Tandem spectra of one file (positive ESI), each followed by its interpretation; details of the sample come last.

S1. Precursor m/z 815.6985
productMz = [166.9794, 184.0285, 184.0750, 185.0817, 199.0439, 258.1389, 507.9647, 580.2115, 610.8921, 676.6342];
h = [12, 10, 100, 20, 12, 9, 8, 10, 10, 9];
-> Lipid: SM 42:1;O2 (C47H95N2O6P, [M+H]+). Eluted at 6.9 min.
Peak assignments: m/z 184.0750 C12H10NO+; m/z 676.6342 C40H87NO4P+

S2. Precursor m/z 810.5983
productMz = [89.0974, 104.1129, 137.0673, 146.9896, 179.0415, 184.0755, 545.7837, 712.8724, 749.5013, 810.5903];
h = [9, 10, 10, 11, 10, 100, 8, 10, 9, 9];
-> Fragments are those of a phosphatidylcholine. Mass fits PC 38:4, C46H84NO8P, as [M+H]+. Only the total of carbons and double bonds is known. Eluted at 8.0 min.
Peak assignments: m/z 89.0974 C5H13O+; m/z 184.0755 C12H10NO+

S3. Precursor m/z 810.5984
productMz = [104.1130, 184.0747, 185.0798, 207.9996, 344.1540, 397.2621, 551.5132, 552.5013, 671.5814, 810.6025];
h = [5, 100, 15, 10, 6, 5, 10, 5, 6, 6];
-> Fragments are those of a phosphatidylcholine. Mass fits PC 38:4, C46H84NO8P, as [M+H]+. Only the total of carbons and double bonds is known. Eluted at 8.0 min.
Peak assignments: m/z 207.9996 C5H7NO6P+; m/z 552.5013 C34H66NO4+; m/z 810.6025 C46H85NO8P+ (precursor)

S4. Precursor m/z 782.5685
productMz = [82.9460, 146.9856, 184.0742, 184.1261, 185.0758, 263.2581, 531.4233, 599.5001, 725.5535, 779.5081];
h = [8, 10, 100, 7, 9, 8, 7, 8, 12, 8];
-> [M+H]+ of PC 36:4, C44H80NO8P. Eluted at 8.2 min.
Peak assignments: m/z 725.5535 C42H78O7P+ loss of C2H3NO

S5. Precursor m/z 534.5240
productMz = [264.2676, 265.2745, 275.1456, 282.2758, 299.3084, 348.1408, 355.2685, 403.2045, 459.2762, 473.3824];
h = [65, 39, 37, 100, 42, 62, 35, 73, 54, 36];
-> Cer 18:1;O2/17:0, C35H69NO3, [M+H-H2O]+; ceramide by its class-specific fragments. Eluted at 9.6 min.
Peak assignments: m/z 264.2676 C18H34N+

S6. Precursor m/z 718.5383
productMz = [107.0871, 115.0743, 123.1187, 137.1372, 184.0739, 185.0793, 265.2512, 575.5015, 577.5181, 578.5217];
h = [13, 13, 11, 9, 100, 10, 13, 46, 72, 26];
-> The ion is C39H77NO8P+. Eluted at 10.2 min.
Peak assignments: m/z 115.0743 C6H11O2+; m/z 184.0739 C5H15NO4P+; m/z 265.2512 C18H33O+; m/z 575.5015 C37H67O4+; m/z 577.5181 C37H69O4+

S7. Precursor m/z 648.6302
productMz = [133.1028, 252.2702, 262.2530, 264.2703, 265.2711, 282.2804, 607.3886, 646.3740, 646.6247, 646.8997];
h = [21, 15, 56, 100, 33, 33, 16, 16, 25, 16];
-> Lipid: Cer 42:2;O2 (C42H81NO3, [M+H]+). Only the total of carbons and double bonds is known. Eluted at 10.5 min.
Peak assignments: m/z 252.2702 C17H34N+; m/z 262.2530 C18H32N+; m/z 264.2703 C18H34N+; m/z 282.2804 C18H36NO+

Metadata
Mass spectrometer: maXis
Run details: run type: blank
Title: CF Strains ASM Media
MassIVE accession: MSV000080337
